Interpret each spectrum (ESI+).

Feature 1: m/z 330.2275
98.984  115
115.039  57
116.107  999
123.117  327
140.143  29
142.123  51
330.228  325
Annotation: C17H32NO5+; most likely C17H31NO5 as [M+H]+. No structure assigned. Class: Fatty Acyls. It comes off at 460 s.
Annotated peaks: m/z 330.228 C17H32NO5+ precursor; m/z 142.123 C8H16NO+; m/z 123.117 C9H15+; m/z 116.107 C6H14NO+; m/z 115.039 C5H7O3+
Structure candidates for C17H31NO5 [M+H]+, most likely first: COCCN1C(C)(C)CC(OC(=O)CCCC(=O)O)CC1(C)C (in silico) 0.09; COCCN1C(C)(C)CC(OC(=O)CCC(=O)OC)CC1(C)C (in silico) 0.06; none of these 0.85

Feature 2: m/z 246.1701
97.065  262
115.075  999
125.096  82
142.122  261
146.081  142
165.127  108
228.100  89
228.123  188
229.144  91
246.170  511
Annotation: Tentative composition C12H24NO4+. It comes off at 173 s.
Annotated peaks: m/z 246.170 C12H24NO4+ precursor; m/z 229.144 C12H21O4+; m/z 165.127 C11H17O+; m/z 146.081 C6H12NO3+; m/z 142.122 C8H16NO+; m/z 125.096 C8H13O+; m/z 115.075 C6H11O2+; m/z 97.065 C6H9O+

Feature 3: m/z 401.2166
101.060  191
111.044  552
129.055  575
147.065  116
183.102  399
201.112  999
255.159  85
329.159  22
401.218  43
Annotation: Composition C20H33O8+; not identified further. Class: Carboxylic acids and derivatives. It comes off at 448 s.
Annotated peaks: m/z 401.218 C20H33O8+ precursor; m/z 255.159 C14H23O4+; m/z 201.112 C10H17O4+; m/z 183.102 C10H15O3+; m/z 147.065 C6H11O4+; m/z 129.055 C6H9O3+; m/z 111.044 C6H7O2+; m/z 101.060 C5H9O2+

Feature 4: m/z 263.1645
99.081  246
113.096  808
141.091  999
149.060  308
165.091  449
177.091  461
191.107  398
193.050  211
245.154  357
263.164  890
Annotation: C16H23O3+; most likely C16H22O3 as [M+H]+. No structure assigned. It comes off at 537 s.
Annotated peaks: m/z 263.164 C16H23O3+ precursor; m/z 245.154 C16H21O2+; m/z 191.107 C12H15O2+; m/z 177.091 C11H13O2+; m/z 165.091 C10H13O2+; m/z 149.060 C9H9O2+; m/z 141.091 C8H13O2+; m/z 113.096 C7H13O+; m/z 99.081 C6H11O+

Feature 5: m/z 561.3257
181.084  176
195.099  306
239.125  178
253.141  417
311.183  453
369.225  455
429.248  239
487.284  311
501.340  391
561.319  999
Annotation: No annotation. It comes off at 355 s.

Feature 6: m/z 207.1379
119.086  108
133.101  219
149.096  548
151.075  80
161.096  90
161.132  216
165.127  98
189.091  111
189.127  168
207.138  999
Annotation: Composition C13H19O2+; not identified further. It comes off at 338 s.
Annotated peaks: m/z 207.138 C13H19O2+ precursor; m/z 189.127 C13H17O+; m/z 165.127 C11H17O+; m/z 161.132 C12H17+; m/z 161.096 C11H13O+; m/z 151.075 C9H11O2+; m/z 149.096 C10H13O+; m/z 133.101 C10H13+; m/z 119.086 C9H11+

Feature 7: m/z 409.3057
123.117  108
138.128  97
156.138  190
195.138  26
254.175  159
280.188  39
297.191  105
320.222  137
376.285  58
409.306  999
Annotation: C23H41N2O4+; most likely C23H40N2O4 as [M+H]+. No structure assigned. It comes off at 533 s.
Annotated peaks: m/z 409.306 C23H41N2O4+ precursor; m/z 320.222 C19H30NO3+; m/z 254.175 C14H24NO3+; m/z 195.138 C12H19O2+; m/z 156.138 C9H18NO+; m/z 138.128 C9H16N+; m/z 123.117 C9H15+

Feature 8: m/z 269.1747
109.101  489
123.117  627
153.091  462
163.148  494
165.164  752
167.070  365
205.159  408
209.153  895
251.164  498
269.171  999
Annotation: Composition C15H25O4+; not identified further. It comes off at 298 s.
Annotated peaks: m/z 251.164 C15H23O3+; m/z 209.153 C13H21O2+; m/z 205.159 C14H21O+; m/z 167.070 C9H11O3+; m/z 165.164 C12H21+; m/z 163.148 C12H19+; m/z 153.091 C9H13O2+; m/z 123.117 C9H15+; m/z 109.101 C8H13+

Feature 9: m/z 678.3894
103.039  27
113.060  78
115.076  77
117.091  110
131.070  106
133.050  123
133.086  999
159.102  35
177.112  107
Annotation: C29H60NO16+; most likely C29H56O16 as [M+NH4]+. No structure assigned. It comes off at 281 s.
Annotated peaks: m/z 177.112 C8H17O4+; m/z 133.086 C6H13O3+; m/z 133.050 C5H9O4+; m/z 131.070 C6H11O3+; m/z 117.091 C6H13O2+; m/z 115.076 C6H11O2+; m/z 113.060 C6H9O2+
Structure candidates for C29H56O16 [M+NH4]+, most likely first: C=COCCOCCOCCOCCOCCOCCOCCOCCOCCOCCOCCOCCOCCOC(=O)O (in silico) 0.07; CC(C)(C)OC(=O)COCCOCCOCCOCCOCCOCCOCCOCCOCCOCCOCCOC(=O)O (in silico) 0.05; none of these 0.88

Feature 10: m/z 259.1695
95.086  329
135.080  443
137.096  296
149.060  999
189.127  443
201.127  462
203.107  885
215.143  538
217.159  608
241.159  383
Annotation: Unassigned. It comes off at 555 s.

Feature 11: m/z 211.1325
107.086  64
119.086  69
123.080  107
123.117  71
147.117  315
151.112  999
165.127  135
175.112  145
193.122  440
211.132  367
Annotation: C12H19O3+; most likely C12H18O3 as [M+H]+. No structure assigned. It comes off at 265 s.
Annotated peaks: m/z 211.132 C12H19O3+ precursor; m/z 193.122 C12H17O2+; m/z 175.112 C12H15O+; m/z 165.127 C11H17O+; m/z 151.112 C10H15O+; m/z 147.117 C11H15+; m/z 123.117 C9H15+; m/z 123.080 C8H11O+; m/z 119.086 C9H11+; m/z 107.086 C8H11+

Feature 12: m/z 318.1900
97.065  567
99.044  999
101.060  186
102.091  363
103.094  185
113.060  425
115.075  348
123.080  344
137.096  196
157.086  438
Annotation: Composition C15H28NO6+; not identified further. It comes off at 285 s.
Annotated peaks: m/z 157.086 C8H13O3+; m/z 137.096 C9H13O+; m/z 123.080 C8H11O+; m/z 115.075 C6H11O2+; m/z 113.060 C6H9O2+; m/z 101.060 C5H9O2+; m/z 99.044 C5H7O2+; m/z 97.065 C6H9O+

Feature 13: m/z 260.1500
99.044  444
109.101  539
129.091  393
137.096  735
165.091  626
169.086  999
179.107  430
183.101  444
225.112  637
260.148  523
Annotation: C12H22NO5+; most likely C12H18O5 as [M+NH4]+. No structure assigned. It comes off at 258 s.
Annotated peaks: m/z 260.148 C12H22NO5+ precursor; m/z 225.112 C12H17O4+; m/z 183.101 C10H15O3+; m/z 179.107 C11H15O2+; m/z 169.086 C9H13O3+; m/z 165.091 C10H13O2+; m/z 137.096 C9H13O+; m/z 129.091 C7H13O2+; m/z 109.101 C8H13+; m/z 99.044 C5H7O2+

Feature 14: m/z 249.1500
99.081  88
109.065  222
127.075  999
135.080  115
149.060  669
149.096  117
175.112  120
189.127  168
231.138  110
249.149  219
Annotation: C15H21O3+; most likely C15H20O3 as [M+H]+. No structure assigned. It comes off at 525 s.
Annotated peaks: m/z 249.149 C15H21O3+ precursor; m/z 231.138 C15H19O2+; m/z 189.127 C13H17O+; m/z 175.112 C12H15O+; m/z 149.096 C10H13O+; m/z 149.060 C9H9O2+; m/z 135.080 C9H11O+; m/z 127.075 C7H11O2+; m/z 109.065 C7H9O+; m/z 99.081 C6H11O+

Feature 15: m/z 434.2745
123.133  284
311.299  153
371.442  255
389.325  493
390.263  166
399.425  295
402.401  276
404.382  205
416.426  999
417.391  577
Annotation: No confident match or formula. It comes off at 341 s.

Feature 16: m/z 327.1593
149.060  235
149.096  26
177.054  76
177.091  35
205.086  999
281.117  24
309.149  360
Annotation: Composition C20H23O4+; not identified further. Class: Organooxygen compounds. It comes off at 576 s.
Annotated peaks: m/z 309.149 C20H21O3+; m/z 205.086 C12H13O3+; m/z 177.054 C10H9O3+; m/z 149.060 C9H9O2+

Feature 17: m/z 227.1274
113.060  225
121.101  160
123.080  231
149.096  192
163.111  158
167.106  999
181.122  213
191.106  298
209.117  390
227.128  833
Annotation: Composition C12H19O4+; not identified further. It comes off at 300 s.
Annotated peaks: m/z 227.128 C12H19O4+ precursor; m/z 209.117 C12H17O3+; m/z 191.106 C12H15O2+; m/z 181.122 C11H17O2+; m/z 167.106 C10H15O2+; m/z 163.111 C11H15O+; m/z 149.096 C10H13O+; m/z 123.080 C8H11O+; m/z 121.101 C9H13+; m/z 113.060 C6H9O2+

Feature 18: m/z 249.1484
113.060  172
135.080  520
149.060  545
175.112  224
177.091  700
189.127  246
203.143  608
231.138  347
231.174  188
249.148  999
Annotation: C15H21O3+; most likely C15H20O3 as [M+H]+. No structure assigned. It comes off at 433 s.
Annotated peaks: m/z 249.148 C15H21O3+ precursor; m/z 231.138 C15H19O2+; m/z 203.143 C14H19O+; m/z 189.127 C13H17O+; m/z 177.091 C11H13O2+; m/z 175.112 C12H15O+; m/z 149.060 C9H9O2+; m/z 135.080 C9H11O+; m/z 113.060 C6H9O2+

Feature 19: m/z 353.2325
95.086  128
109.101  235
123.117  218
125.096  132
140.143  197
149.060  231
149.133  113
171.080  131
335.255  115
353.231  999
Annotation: Composition C20H33O5+; not identified further. It comes off at 536 s.
Annotated peaks: m/z 353.231 C20H33O5+ precursor; m/z 171.080 C12H11O+; m/z 149.133 C11H17+; m/z 149.060 C9H9O2+; m/z 125.096 C8H13O+; m/z 123.117 C9H15+; m/z 109.101 C8H13+; m/z 95.086 C7H11+

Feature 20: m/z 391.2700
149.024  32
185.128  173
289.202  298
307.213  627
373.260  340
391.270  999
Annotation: C21H35N4O3+; most likely C21H34N4O3 as [M+H]+. No structure assigned. It comes off at 366 s.
Annotated peaks: m/z 391.270 C21H35N4O3+ precursor; m/z 373.260 C21H33N4O2+; m/z 307.213 C16H27N4O2+; m/z 289.202 C16H25N4O+; m/z 185.128 C9H17N2O2+; m/z 149.024 C8H5O3+
Structure candidates for C21H34N4O3 [M+H]+, most likely first: CCCCC(=O)Nc1cc(NC(=O)CCCC)c(NC(=O)CCCC)cc1N (in silico) 0.13; CC(C)(C)C(=O)Nc1cc(NC(=O)C(C)(C)C)c(NC(=O)C(C)(C)C)cc1N (in silico) 0.05; none of these 0.82

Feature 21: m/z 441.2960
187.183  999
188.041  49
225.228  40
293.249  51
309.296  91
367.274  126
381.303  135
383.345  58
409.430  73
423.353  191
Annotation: Unassigned. It comes off at 251 s.

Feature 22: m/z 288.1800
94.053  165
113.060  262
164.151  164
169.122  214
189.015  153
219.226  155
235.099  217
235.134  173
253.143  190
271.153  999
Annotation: Composition C14H26NO5+; not identified further. It comes off at 259 s.
Annotated peaks: m/z 271.153 C14H23O5+; m/z 253.143 C14H21O4+; m/z 235.134 C14H19O3+; m/z 169.122 C10H17O2+; m/z 113.060 C6H9O2+

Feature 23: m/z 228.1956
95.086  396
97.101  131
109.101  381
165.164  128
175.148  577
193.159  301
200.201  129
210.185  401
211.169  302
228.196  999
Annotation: Composition C13H26NO2+; not identified further. Class: Fatty Acyls. It comes off at 385 s.
Annotated peaks: m/z 228.196 C13H26NO2+ precursor; m/z 211.169 C13H23O2+; m/z 210.185 C13H24NO+; m/z 200.201 C12H26NO+; m/z 193.159 C13H21O+; m/z 175.148 C13H19+; m/z 165.164 C12H21+; m/z 109.101 C8H13+; m/z 97.101 C7H13+; m/z 95.086 C7H11+

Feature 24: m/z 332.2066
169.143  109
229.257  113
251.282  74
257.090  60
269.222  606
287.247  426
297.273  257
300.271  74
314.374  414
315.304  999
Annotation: Unassigned. It comes off at 289 s.

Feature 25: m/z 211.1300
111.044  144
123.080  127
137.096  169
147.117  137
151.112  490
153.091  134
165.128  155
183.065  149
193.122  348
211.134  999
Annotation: Composition C12H19O3+; not identified further. It comes off at 399 s.
Annotated peaks: m/z 211.134 C12H19O3+ precursor; m/z 193.122 C12H17O2+; m/z 165.128 C11H17O+; m/z 153.091 C9H13O2+; m/z 151.112 C10H15O+; m/z 147.117 C11H15+; m/z 137.096 C9H13O+; m/z 123.080 C8H11O+; m/z 111.044 C6H7O2+

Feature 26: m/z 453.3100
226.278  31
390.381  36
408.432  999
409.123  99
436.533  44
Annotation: No annotation. It comes off at 384 s.

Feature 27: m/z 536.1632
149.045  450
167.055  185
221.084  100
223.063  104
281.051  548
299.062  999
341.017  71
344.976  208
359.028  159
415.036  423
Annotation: No annotation. It comes off at 66 s.

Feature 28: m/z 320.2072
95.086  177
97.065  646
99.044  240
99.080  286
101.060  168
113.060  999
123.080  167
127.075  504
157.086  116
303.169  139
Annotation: C15H30NO6+; most likely C15H26O6 as [M+NH4]+. No structure assigned. It comes off at 324 s.
Annotated peaks: m/z 157.086 C8H13O3+; m/z 127.075 C7H11O2+; m/z 123.080 C8H11O+; m/z 113.060 C6H9O2+; m/z 101.060 C5H9O2+; m/z 99.080 C6H11O+; m/z 99.044 C5H7O2+; m/z 97.065 C6H9O+; m/z 95.086 C7H11+
Structure candidates for C15H26O6 [M+NH4]+, most likely first: CC1(C)OCC(C2OC(C)(C)OC2C2COC(C)(C)O2)O1 0.12; none of these 0.88

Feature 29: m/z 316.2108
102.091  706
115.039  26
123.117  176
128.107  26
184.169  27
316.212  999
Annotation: C16H30NO5+; most likely C16H29NO5 as [M+H]+. No structure assigned. Class: Fatty Acyls. It comes off at 291 s.
Annotated peaks: m/z 316.212 C16H30NO5+ precursor; m/z 123.117 C9H15+; m/z 102.091 C5H12NO+
Structure candidates for C16H29NO5 [M+H]+, most likely first: COC(=O)CCC(=O)OCCN1C(C)(C)CC(O)CC1(C)C 0.11; CC1(C)CC(OC(=O)CCCC(=O)O)CC(C)(C)N1CCO (in silico) 0.03; COC(=O)CCC(=O)OC1CC(C)(C)N(CCO)C(C)(C)C1 (in silico) 0.03; none of these 0.83

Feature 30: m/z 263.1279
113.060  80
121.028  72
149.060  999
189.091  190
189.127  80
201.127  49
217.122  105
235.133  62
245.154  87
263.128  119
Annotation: Composition C15H19O4+; not identified further. It comes off at 451 s.
Annotated peaks: m/z 263.128 C15H19O4+ precursor; m/z 235.133 C14H19O3+; m/z 217.122 C14H17O2+; m/z 201.127 C14H17O+; m/z 189.127 C13H17O+; m/z 189.091 C12H13O2+; m/z 149.060 C9H9O2+; m/z 121.028 C7H5O2+; m/z 113.060 C6H9O2+

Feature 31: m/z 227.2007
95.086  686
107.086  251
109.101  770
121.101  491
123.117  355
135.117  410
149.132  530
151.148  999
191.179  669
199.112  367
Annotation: C14H27O2+; most likely C14H26O2 as [M+H]+. No structure assigned. It comes off at 541 s.
Annotated peaks: m/z 191.179 C14H23+; m/z 151.148 C11H19+; m/z 149.132 C11H17+; m/z 123.117 C9H15+; m/z 121.101 C9H13+; m/z 109.101 C8H13+; m/z 107.086 C8H11+; m/z 95.086 C7H11+

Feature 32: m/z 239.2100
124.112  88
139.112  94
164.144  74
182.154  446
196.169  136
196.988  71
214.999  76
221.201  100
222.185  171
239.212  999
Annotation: Composition C14H27N2O+; not identified further. It comes off at 45 s.
Annotated peaks: m/z 239.212 C14H27N2O+ precursor; m/z 222.185 C14H24NO+; m/z 221.201 C14H25N2+; m/z 196.169 C12H22NO+; m/z 182.154 C11H20NO+; m/z 164.144 C11H18N+; m/z 139.112 C9H15O+; m/z 124.112 C8H14N+

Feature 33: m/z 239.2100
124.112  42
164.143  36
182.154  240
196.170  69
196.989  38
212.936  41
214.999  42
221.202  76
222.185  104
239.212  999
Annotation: Composition C14H27N2O+; not identified further. It comes off at 112 s.
Annotated peaks: m/z 239.212 C14H27N2O+ precursor; m/z 222.185 C14H24NO+; m/z 221.202 C14H25N2+; m/z 196.170 C12H22NO+; m/z 182.154 C11H20NO+; m/z 164.143 C11H18N+; m/z 124.112 C8H14N+

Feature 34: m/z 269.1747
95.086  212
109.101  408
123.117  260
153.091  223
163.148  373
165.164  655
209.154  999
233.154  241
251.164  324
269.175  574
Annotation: Composition C15H25O4+; not identified further. It comes off at 164 s.
Annotated peaks: m/z 269.175 C15H25O4+ precursor; m/z 251.164 C15H23O3+; m/z 233.154 C15H21O2+; m/z 209.154 C13H21O2+; m/z 165.164 C12H21+; m/z 163.148 C12H19+; m/z 153.091 C9H13O2+; m/z 123.117 C9H15+; m/z 109.101 C8H13+; m/z 95.086 C7H11+

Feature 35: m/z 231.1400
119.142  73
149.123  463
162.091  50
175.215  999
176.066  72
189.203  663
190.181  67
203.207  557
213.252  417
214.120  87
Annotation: No annotation. It comes off at 533 s.

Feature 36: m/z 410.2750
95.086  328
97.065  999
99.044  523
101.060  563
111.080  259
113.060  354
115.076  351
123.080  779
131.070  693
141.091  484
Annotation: Composition C19H40NO8+; not identified further. It comes off at 256 s.
Annotated peaks: m/z 141.091 C8H13O2+; m/z 131.070 C6H11O3+; m/z 123.080 C8H11O+; m/z 115.076 C6H11O2+; m/z 113.060 C6H9O2+; m/z 111.080 C7H11O+; m/z 101.060 C5H9O2+; m/z 99.044 C5H7O2+; m/z 97.065 C6H9O+; m/z 95.086 C7H11+

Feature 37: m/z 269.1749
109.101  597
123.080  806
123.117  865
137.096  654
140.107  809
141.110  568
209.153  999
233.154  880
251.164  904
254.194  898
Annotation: Composition C15H25O4+; not identified further. It comes off at 360 s.
Annotated peaks: m/z 251.164 C15H23O3+; m/z 233.154 C15H21O2+; m/z 209.153 C13H21O2+; m/z 137.096 C9H13O+; m/z 123.117 C9H15+; m/z 123.080 C8H11O+; m/z 109.101 C8H13+

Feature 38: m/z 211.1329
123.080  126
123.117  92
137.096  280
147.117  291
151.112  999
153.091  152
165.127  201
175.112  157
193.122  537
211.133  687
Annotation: C12H19O3+; most likely C12H18O3 as [M+H]+. No structure assigned. It comes off at 325 s.
Annotated peaks: m/z 211.133 C12H19O3+ precursor; m/z 193.122 C12H17O2+; m/z 175.112 C12H15O+; m/z 165.127 C11H17O+; m/z 153.091 C9H13O2+; m/z 151.112 C10H15O+; m/z 147.117 C11H15+; m/z 137.096 C9H13O+; m/z 123.117 C9H15+; m/z 123.080 C8H11O+

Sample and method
Source: Homo sapiens
Instrument: LTQ Orbitrap Velos
Time: 12 h
Material: primary human airway epithelial cells
Treatment: icMERS-CoV infection
Method: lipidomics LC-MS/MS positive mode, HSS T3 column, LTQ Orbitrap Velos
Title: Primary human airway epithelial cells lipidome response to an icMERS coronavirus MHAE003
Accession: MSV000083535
